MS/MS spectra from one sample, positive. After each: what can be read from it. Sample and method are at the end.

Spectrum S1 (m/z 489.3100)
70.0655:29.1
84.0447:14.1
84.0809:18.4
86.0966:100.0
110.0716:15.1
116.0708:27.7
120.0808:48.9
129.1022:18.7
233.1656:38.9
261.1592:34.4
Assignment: Ion C26H41N4O5+, likely [M+H]+ of C26H40N4O5; structure open. Class: Polypeptides. (p = 0.95). Observed at 3.9 min.
Peak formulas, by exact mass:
  261.1592 = C15H21N2O2+
  233.1656 = C14H21N2O+
  129.1022 = C6H13N2O+
  120.0808 = C8H10N+
  116.0708 = C5H10NO2+
  110.0716 = C5H8N3+
  86.0966 = C5H12N+
  84.0809 = C5H10N+
  84.0447 = C4H6NO+
  70.0655 = C4H8N+
Chance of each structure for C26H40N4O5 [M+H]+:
  CCC(C)C(N)C(=O)NC(Cc1ccccc1)C(=O)NC(C(=O)N1CCCC1C(=O)O)C(C)CC (in silico) 0.09
  CCC(C)C(N)C(=O)NC(Cc1ccccc1)C(=O)NC(CC(C)C)C(=O)N1CCCC1C(=O)O (in silico) 0.03
  CCC(C)C(NC(=O)C(Cc1ccccc1)NC(=O)C(N)CC(C)C)C(=O)N1CCCC1C(=O)O (in silico) 0.03
  something else 0.85

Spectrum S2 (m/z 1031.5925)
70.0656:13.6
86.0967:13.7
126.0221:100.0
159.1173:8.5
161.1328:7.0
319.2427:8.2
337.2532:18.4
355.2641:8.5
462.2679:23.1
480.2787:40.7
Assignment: Composition C52H91N2O14S2+; not identified further. Class: Steroids and steroid derivatives. (p = 1.00). Observed at 3.8 min.
Peak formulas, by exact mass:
  480.2787 = C26H42NO5S+
  462.2679 = C26H40NO4S+
  355.2641 = C24H35O2+
  161.1328 = C12H17+
  159.1173 = C12H15+
  126.0221 = C2H8NO3S+
  86.0967 = C5H12N+
  70.0656 = C4H8N+
Chance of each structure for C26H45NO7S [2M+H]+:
  taurohyocholic acid, CC(CCC(=O)NCCS(=O)(=O)O)C1CCC2C3C(O)C(O)C4CC(O)CCC4(C)C3CCC12C 0.30
  something else 0.70

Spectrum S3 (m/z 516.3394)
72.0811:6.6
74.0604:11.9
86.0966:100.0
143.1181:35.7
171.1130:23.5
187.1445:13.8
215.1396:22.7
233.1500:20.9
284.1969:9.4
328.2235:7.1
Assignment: Ion C24H46N5O7+, likely [M+H]+ of C24H45N5O7; structure open. Class: Carboxylic acids and derivatives. (p = 1.00). Observed at 3.4 min.
Peak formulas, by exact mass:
  328.2235 = C16H30N3O4+
  284.1969 = C14H26N3O3+
  233.1500 = C10H21N2O4+
  215.1396 = C10H19N2O3+
  187.1445 = C9H19N2O2+
  171.1130 = C8H15N2O2+
  143.1181 = C7H15N2O+
  86.0966 = C5H12N+
  74.0604 = C3H8NO+
  72.0811 = C4H10N+

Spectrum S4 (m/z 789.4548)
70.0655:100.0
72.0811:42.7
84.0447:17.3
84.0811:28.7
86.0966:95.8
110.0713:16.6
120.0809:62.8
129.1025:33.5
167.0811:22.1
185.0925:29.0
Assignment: Ion C38H61N8O10+, likely [M+H]+ of C38H60N8O10; structure open. Class: Polypeptides. (p = 0.93). Observed at 3.5 min.
Peak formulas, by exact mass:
  185.0925 = C8H13N2O3+
  167.0811 = C8H11N2O2+
  129.1025 = C6H13N2O+
  120.0809 = C8H10N+
  110.0713 = C5H8N3+
  86.0966 = C5H12N+
  84.0811 = C5H10N+
  84.0447 = C4H6NO+
  72.0811 = C4H10N+
  70.0655 = C4H8N+

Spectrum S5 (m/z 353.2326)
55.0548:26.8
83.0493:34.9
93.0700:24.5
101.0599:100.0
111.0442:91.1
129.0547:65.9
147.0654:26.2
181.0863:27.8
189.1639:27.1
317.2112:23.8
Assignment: Composition C20H33O5+; not identified further. (p = 1.00). Observed at 3.9 min.
Peak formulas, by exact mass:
  317.2112 = C20H29O3+ loss of 2 H2O
  189.1639 = C14H21+
  181.0863 = C10H13O3+
  147.0654 = C6H11O4+
  129.0547 = C6H9O3+
  111.0442 = C6H7O2+
  101.0599 = C5H9O2+
  93.0700 = C7H9+
  83.0493 = C5H7O+
  55.0548 = C4H7+

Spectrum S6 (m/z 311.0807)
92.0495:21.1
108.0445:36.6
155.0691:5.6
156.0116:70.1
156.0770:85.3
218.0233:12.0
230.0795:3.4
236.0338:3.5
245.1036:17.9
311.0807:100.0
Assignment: [M+H]+ of Sulfadimethoxine (C12H14N4O4S); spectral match. COc1cc(NS(=O)(=O)c2ccc(N)cc2)nc(OC)n1 Ambiguous: Sulfadoxine (COc1ncnc(NS(=O)(=O)c2ccc(N)cc2)c1OC) fits too. (Benzenoids > Benzene and substituted derivatives). Observed at 3.6 min.
Peak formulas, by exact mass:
  311.0807 = C12H15N4O4S+ (precursor)
  245.1036 = C12H13N4O2+ loss of H2O2S
  218.0233 = C6H8N3O4S+ loss of C6H7N
  156.0770 = C6H10N3O2+
  156.0116 = C6H6NO2S+
  108.0445 = C6H6NO+
  92.0495 = C6H6N+

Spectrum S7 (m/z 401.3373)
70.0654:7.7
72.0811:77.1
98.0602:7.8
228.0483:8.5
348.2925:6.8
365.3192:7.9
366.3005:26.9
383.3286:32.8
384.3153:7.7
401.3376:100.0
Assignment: Ion C22H45N2O4+, likely [M+H]+ of C22H44N2O4; structure open. (p = 0.89). Observed at 4.2 min.
Peak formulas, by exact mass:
  401.3376 = C22H45N2O4+ (precursor)
  383.3286 = C22H43N2O3+ loss of H2O
  366.3005 = C22H40NO3+ loss of H2O + NH3
  98.0602 = C5H8NO+
  72.0811 = C4H10N+
  70.0654 = C4H8N+

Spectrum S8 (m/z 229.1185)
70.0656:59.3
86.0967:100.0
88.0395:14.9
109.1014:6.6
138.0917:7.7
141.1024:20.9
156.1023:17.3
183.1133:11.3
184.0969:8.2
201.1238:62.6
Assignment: Composition C10H17N2O4+; not identified further. Class: Carboxylic acids and derivatives. (p = 1.00). Observed at 3.4 min.
Peak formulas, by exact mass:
  201.1238 = C9H17N2O3+ loss of CO
  184.0969 = C9H14NO3+ loss of CH3NO
  183.1133 = C9H15N2O2+ loss of CH2O2
  156.1023 = C8H14NO2+ loss of C2H3NO2
  141.1024 = C7H13N2O+ loss of C3H4O3
  138.0917 = C8H12NO+ loss of C2H5NO3
  109.1014 = C8H13+
  88.0395 = C3H6NO2+
  86.0967 = C5H12N+
  70.0656 = C4H8N+

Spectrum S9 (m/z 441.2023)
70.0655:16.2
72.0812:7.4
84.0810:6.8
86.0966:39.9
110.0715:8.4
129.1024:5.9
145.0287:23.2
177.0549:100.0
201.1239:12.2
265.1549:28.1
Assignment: C24H28N2O6, seen as [M+H]+; assigned to Diferuloyl putrescine, COc1cc(C=CC(=O)NCCCCNC(=O)C=Cc2ccc(O)c(OC)c2)ccc1O. Class: Cinnamic acids and derivatives. (p = 0.92). Observed at 3.5 min.
Peak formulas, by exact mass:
  265.1549 = C14H21N2O3+ (piece *NCCCCNC(=O)C=Cc1ccc(O)c(OC)c1)
  201.1239 = C9H17N2O3+
  177.0549 = C10H9O3+ feruloyl acylium
  145.0287 = C9H5O2+
  129.1024 = C6H13N2O+
  86.0966 = C5H12N+
  84.0810 = C5H10N+
  72.0812 = C4H10N+
  70.0655 = C4H8N+
Chance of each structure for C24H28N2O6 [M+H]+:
  Diferuloyl putrescine, COc1cc(C=CC(=O)NCCCCNC(=O)C=Cc2ccc(O)c(OC)c2)ccc1O 0.92
  something else 0.08

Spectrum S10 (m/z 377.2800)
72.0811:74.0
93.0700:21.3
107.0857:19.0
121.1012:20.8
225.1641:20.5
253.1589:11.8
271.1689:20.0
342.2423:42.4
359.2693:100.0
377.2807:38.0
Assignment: Ion C22H37N2O3+, likely [M+H]+ of C22H36N2O3; structure open. (p = 0.93). Observed at 4.2 min.
Peak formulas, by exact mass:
  377.2807 = C22H37N2O3+ (precursor)
  359.2693 = C22H35N2O2+ loss of H2O
  342.2423 = C22H32NO2+ loss of H2O + NH3
  121.1012 = C9H13+
  107.0857 = C8H11+
  93.0700 = C7H9+
  72.0811 = C4H10N+

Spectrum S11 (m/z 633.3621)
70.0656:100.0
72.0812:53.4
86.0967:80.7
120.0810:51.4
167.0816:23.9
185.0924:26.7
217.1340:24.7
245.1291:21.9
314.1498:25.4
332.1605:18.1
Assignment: Ion C31H49N6O8+, likely [M+H]+ of C31H48N6O8; structure open. Class: Polypeptides. (p = 0.92). Observed at 3.4 min.
Peak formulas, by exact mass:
  332.1605 = C17H22N3O4+
  314.1498 = C17H20N3O3+
  245.1291 = C14H17N2O2+
  217.1340 = C13H17N2O+
  185.0924 = C8H13N2O3+
  167.0816 = C8H11N2O2+
  120.0810 = C8H10N+
  86.0967 = C5H12N+
  72.0812 = C4H10N+
  70.0656 = C4H8N+
Chance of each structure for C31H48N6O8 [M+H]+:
  CC(C)CC(NC(=O)C(CO)NC(=O)C1CCCN1C(=O)C(N)Cc1ccccc1)C(=O)NC(C(=O)NC(C)C(=O)O)C(C)C (in silico) 0.10
  something else 0.90

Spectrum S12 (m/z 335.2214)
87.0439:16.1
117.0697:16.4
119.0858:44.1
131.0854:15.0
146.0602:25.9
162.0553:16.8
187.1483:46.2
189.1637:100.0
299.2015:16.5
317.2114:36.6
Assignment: Tentative composition C20H31O4+. (p = 0.69). Observed at 4.0 min.
Peak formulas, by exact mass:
  317.2114 = C20H29O3+ loss of H2O
  299.2015 = C20H27O2+ loss of 2 H2O
  189.1637 = C14H21+
  187.1483 = C14H19+
  131.0854 = C10H11+
  119.0858 = C9H11+
  117.0697 = C9H9+
  87.0439 = C4H7O2+

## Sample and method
Sample origin: Mus musculus
Instrument: Q Exactive
Extract: methanol-water (1:1)
Method: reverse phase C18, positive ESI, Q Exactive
Material: ileum
Dataset: ABX 3D Mouse Plates 1-16
